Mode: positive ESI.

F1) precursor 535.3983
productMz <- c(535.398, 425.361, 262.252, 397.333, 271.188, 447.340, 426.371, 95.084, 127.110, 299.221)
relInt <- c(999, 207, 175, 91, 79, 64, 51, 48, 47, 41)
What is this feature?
Not annotated. tR 11.0 min.

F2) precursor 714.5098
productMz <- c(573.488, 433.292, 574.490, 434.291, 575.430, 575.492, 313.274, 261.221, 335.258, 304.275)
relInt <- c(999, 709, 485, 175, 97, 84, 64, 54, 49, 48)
ann <- c(NA, "C26H41O5+", NA, "C26H43O3P+•", NA, NA, NA, NA, NA, NA)
Best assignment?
Lipid: PE 34:3 (C39H72NO8P, [M+H]+). tR 11.3 min.

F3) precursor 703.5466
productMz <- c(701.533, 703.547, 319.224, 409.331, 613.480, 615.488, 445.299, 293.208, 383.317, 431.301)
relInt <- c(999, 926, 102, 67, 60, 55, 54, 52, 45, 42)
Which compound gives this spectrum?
Unknown. tR 11.7 min.

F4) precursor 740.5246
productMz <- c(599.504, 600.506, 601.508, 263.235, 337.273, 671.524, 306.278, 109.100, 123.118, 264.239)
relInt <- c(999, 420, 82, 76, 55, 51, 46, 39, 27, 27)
ann <- c(NA, NA, NA, "C18H31O+", NA, NA, "C20H36NO+", NA, NA, NA)
Which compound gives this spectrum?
[M+H]+ of PE 36:4, C41H74NO8P (rule-based lipid annotation). tR 13.1 min.

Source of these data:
Source given for the study: food metagenome
MS platform: maXis
Method: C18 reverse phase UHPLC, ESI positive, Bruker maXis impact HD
Extract: ethanol-water (19:1)
Material: Fondant_chocolate_covered
Food category: food_source_complex
Setting: solid material, frozen
Data set: GFOP - Food - Beverage - Data set 1
Keywords: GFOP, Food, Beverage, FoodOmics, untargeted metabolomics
